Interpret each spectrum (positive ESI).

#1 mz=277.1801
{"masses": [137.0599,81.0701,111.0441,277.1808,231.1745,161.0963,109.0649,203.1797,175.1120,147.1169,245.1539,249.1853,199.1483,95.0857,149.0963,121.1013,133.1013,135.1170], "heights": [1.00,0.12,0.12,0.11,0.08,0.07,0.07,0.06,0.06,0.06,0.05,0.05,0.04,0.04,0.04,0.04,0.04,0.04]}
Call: Ion formula C17H25O3+; adduct and structure open. Estimated probability 1.00. Retention time: 9.9 min.
Peaks:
- 81.0701 C6H9+ (loss of C11H16O3)
- 95.0857 C7H11+ (loss of C10H14O3)
- 109.0649 C7H9O+ (loss of C10H16O2)
- 111.0441 C6H7O2+ (loss of C11H18O)
- 135.1170 C10H15+ (loss of C7H10O3)
- 137.0599 C8H9O2+ (loss of C9H16O)
- 147.1169 C11H15+ (loss of C6H10O3)
- 149.0963 C10H13O+ (loss of C7H12O2)
- 161.0963 C11H13O+ (loss of C6H12O2)
- 175.1120 C12H15O+ (loss of C5H10O2)
- 199.1483 C15H19+ (loss of C2H6O3)
- 203.1797 C15H23+ (loss of C2H2O3)
- 231.1745 C16H23O+ (loss of CH2O2)
- 245.1539 C16H21O2+ (loss of CH4O)
- 249.1853 C16H25O2+ (loss of CO)
- 277.1808 precursor

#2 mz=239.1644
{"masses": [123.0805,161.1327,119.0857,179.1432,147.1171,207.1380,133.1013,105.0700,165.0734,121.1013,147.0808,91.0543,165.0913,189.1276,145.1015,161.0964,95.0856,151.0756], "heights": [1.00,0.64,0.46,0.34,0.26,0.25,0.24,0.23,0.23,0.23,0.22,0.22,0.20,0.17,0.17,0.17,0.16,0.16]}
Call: Ion formula C14H23O3+; adduct and structure open. Estimated probability 0.98. Retention time: 9.9 min.
Peaks:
- 91.0543 C7H7+ (loss of C7H16O3)
- 95.0856 C7H11+ (loss of C7H12O3)
- 105.0700 C8H9+ (loss of C6H14O3)
- 119.0857 C9H11+ (loss of C5H12O3)
- 145.1015 C11H13+ (loss of C3H10O3)
- 147.1171 C11H15+ (loss of C3H8O3)
- 151.0756 C9H11O2+ (loss of C5H12O)
- 161.0964 C11H13O+ (loss of C3H10O2)
- 161.1327 C12H17+ (loss of C2H6O3)
- 165.0913 C10H13O2+ (loss of C4H10O)
- 179.1432 C12H19O+ (loss of C2H4O2)
- 189.1276 C13H17O+ (loss of CH6O2)
- 207.1380 C13H19O2+ (loss of CH4O)

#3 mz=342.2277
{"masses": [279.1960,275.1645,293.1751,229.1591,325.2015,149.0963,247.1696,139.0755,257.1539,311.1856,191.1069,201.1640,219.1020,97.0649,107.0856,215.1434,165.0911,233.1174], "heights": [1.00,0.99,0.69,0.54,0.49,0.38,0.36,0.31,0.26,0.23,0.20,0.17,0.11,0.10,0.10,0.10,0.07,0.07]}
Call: C18H32NO5+; most likely C18H28O5 as [M+NH4]+. No structure assigned. Estimated probability 0.99. Retention time: 9.9 min.
Peaks:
- 97.0649 C6H9O+
- 107.0856 C8H11+
- 139.0755 C8H11O2+
- 149.0963 C10H13O+ (loss of C8H19NO4)
- 165.0911 C10H13O2+ (loss of C8H19NO3)
- 201.1640 C15H21+ (loss of C3H11NO5)
- 215.1434 C15H19O+ (loss of C3H13NO4)
- 229.1591 C16H21O+ (loss of C2H11NO4)
- 247.1696 C16H23O2+ (loss of C2H9NO3)
- 257.1539 C17H21O2+ (loss of CH11NO3)
- 275.1645 C17H23O3+ (loss of CH9NO2)
- 279.1960 C17H27O3+ (loss of CH5NO2)
- 293.1751 C17H25O4+ (loss of CH7NO)
- 311.1856 C17H27O5+ (loss of CH5N)
- 325.2015 C18H29O5+ (loss of NH3)

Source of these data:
Sample origin: Pseudo-nitzschia cuspidata
MS platform: Q Exactive
Method: Q Exactive
Treatment: jasmonic acid
Project: 220420 PcuspJA EnvMetabOrbi
